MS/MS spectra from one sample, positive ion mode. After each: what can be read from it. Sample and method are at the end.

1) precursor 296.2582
mz 155.1432; int 1000; id C10H19O+
mz 81.0700; int 985; id C6H9+
mz 95.0857; int 917; id C7H11+
mz 71.0856; int 840; id C5H11+
mz 57.0702; int 661; id C4H9+
mz 261.2214; int 583; id C18H29O+ (loss of H2O + NH3)
mz 279.2321; int 574; id C18H31O2+ (loss of NH3)
mz 121.1013; int 569; id C9H13+
mz 85.1013; int 446; id C6H13+
mz 141.1275; int 424; id C9H17O+
mz 67.0544; int 416; id C5H7+
mz 135.1170; int 385; id C10H15+
mz 109.1013; int 354; id C8H13+
mz 107.0857; int 349; id C8H11+
mz 251.2372; int 348; id C17H31O+ (loss of CH3NO)
mz 69.0700; int 327; id C5H9+
mz 123.1169; int 271; id C9H15+
mz 93.0701; int 255; id C7H9+
mz 83.0856; int 253; id C6H11+
mz 137.1327; int 247; id C10H17+
mz 153.1276; int 242; id C10H17O+
mz 233.2266; int 238; id C17H29+ (loss of CH5NO2)
mz 243.2108; int 226; id C18H27+ (loss of 2 H2O + NH3)
mz 149.0964; int 220; id C10H13O+
mz 139.1119; int 201; id C9H15O+
mz 149.1327; int 172; id C11H17+
mz 97.1013; int 159; id C7H13+
mz 125.0963; int 142; id C8H13O+
ID: Composition C18H34NO2+; not identified further. It comes off at 18.9 min.

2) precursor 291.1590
mz 291.1559; int 1000
mz 185.0964; int 817; id C13H13O+
mz 245.1900; int 742
mz 249.1856; int 484
mz 157.1013; int 459; id C12H13+
mz 178.9458; int 455
mz 129.0701; int 438; id C10H9+
mz 109.1014; int 252; id C8H13+
mz 273.1848; int 245
mz 199.1119; int 208; id C14H15O+ (loss of C3H8O3)
mz 259.1679; int 198
mz 57.0701; int 189; id C4H9+
mz 171.1170; int 185; id C13H15+
mz 143.0857; int 183; id C11H11+
mz 217.1226; int 182; id C14H17O2+ (loss of C3H6O2)
mz 189.1279; int 178; id C13H17O+
mz 121.1012; int 164; id C9H13+
mz 107.0857; int 158; id C8H11+
mz 259.1328; int 157; id C16H19O3+ (loss of CH4O)
mz 109.0650; int 147; id C7H9O+
mz 231.1380; int 144; id C15H19O2+ (loss of C2H4O2)
mz 208.8389; int 132
mz 135.1170; int 131; id C10H15+
mz 81.0700; int 130; id C6H9+
mz 277.1793; int 130
mz 231.1745; int 128
mz 167.0856; int 128
mz 79.0543; int 123; id C6H7+
ID: Composition C17H23O4+; not identified further. It comes off at 18.9 min.

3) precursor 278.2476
mz 261.2214; int 1000; id C18H29O+ (loss of NH3)
mz 81.0700; int 711; id C6H9+
mz 95.0857; int 651; id C7H11+
mz 243.2108; int 631; id C18H27+ (loss of H2O + NH3)
mz 109.1014; int 482; id C8H13+
mz 278.2477; int 425; id precursor
mz 135.1170; int 380; id C10H15+
mz 121.1014; int 376; id C9H13+
mz 163.1484; int 374; id C12H19+
mz 177.1641; int 325; id C13H21+
mz 67.0544; int 324; id C5H7+
mz 149.1328; int 324; id C11H17+
mz 123.1170; int 304; id C9H15+
mz 107.0857; int 291; id C8H11+
mz 93.0701; int 247; id C7H9+
mz 219.2109; int 247; id C16H27+ (loss of C2H5NO)
mz 236.1730; int 213
mz 137.1327; int 188; id C10H17+
mz 133.1013; int 168; id C10H13+
mz 147.1171; int 167; id C11H15+
mz 161.1327; int 167; id C12H17+
mz 173.1329; int 164
mz 149.0964; int 153; id C10H13O+
mz 159.1169; int 148
mz 83.0857; int 141; id C6H11+
mz 145.1012; int 139; id C11H13+
mz 69.0700; int 138; id C5H9+
mz 57.0702; int 135; id C4H9+
ID: Composition C18H32NO+; not identified further. It comes off at 18.8 min.

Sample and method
Mass spectrometer: Q Exactive HF
Method: LC-HRMS Q Exactive HF, positive mode
Extract: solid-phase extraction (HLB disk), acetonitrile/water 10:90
Material: river surface water
Setting: river, Luxembourg monitoring
Dataset: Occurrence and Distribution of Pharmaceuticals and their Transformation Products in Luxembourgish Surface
